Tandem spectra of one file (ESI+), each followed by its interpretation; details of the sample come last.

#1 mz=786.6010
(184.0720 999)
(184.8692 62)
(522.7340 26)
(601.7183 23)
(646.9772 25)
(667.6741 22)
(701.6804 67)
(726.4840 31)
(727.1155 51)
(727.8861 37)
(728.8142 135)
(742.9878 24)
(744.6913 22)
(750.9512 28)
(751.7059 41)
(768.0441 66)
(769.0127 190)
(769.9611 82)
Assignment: Level 3: PC 36:2 | C44H84NO8P | [M+H]+. Only the total of carbons and double bonds is known. RT 5294 s.
Annotated peaks: 184.0720 = C9H12O4+•

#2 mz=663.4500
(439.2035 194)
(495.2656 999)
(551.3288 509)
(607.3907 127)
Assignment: Level 2: Tris(2,4-di-tert-butylphenyl)phosphate | C42H63O4P | [M+H]+ | CC(C)(C)c1ccc(OP(=O)(Oc2ccc(C(C)(C)C)cc2C(C)(C)C)Oc2ccc(C(C)(C)C)cc2C(C)(C)C)c(C(C)(C)C)c1. RT 5110 s.
Annotated peaks: 439.2035 = C26H32O4P+; 495.2656 = C30H40O4P+ (C12H24 lost); 551.3288 = C34H48O4P+ (C8H16 lost); 607.3907 = C38H56O4P+ (C4H8 lost)

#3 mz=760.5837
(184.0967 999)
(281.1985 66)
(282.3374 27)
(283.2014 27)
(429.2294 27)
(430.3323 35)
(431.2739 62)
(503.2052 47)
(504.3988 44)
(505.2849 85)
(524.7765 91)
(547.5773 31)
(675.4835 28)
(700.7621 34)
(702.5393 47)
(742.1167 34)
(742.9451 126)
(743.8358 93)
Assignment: The ion is C42H83NO8P+. (p = 0.93). RT 5088 s.
Annotated peaks: 184.0967 = C9H14NO3+; 431.2739 = C19H44O8P+; 702.5393 = C39H77NO7P+ (C3H6O lost)

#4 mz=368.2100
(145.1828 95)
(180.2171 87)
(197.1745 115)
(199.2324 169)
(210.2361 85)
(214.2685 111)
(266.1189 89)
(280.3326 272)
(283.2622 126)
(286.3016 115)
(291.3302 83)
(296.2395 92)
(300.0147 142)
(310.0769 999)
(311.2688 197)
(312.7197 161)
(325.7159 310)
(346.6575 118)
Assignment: Unassigned. RT 5122 s.

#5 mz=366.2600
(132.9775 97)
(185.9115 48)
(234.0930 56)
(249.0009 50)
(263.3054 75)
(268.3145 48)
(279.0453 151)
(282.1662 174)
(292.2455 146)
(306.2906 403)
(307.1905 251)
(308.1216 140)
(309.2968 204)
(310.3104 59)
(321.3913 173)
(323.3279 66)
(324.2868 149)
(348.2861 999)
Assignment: No confident match or formula. RT 5126 s.

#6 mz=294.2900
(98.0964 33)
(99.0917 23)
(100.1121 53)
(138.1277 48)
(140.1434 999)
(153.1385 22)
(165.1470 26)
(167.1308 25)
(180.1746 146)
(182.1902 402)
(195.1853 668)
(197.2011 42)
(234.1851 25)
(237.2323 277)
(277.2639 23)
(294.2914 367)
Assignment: Ion C18H36N3+, likely [M+H]+ of C18H35N3; structure open. (p = 0.87). RT 5117 s.
Annotated peaks: 100.1121 = C6H14N+ (C12H22N2 lost); 138.1277 = C9H16N+ (C9H20N2 lost); 140.1434 = C9H18N+ (C9H18N2 lost); 180.1746 = C12H22N+ (C6H14N2 lost); 182.1902 = C12H24N+ (C6H12N2 lost); 195.1853 = C12H23N2+ (C6H13N lost); 197.2011 = C12H25N2+ (C6H11N lost); 237.2323 = C15H29N2+ (C3H7N lost); 294.2914 = C18H36N3+ (precursor)

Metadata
Organism: Homo sapiens
Mass spectrometer: LTQ Orbitrap Velos
Material: primary human airway epithelial cells
Time: 48 h
Treatment: icMERS-CoV infection
Method: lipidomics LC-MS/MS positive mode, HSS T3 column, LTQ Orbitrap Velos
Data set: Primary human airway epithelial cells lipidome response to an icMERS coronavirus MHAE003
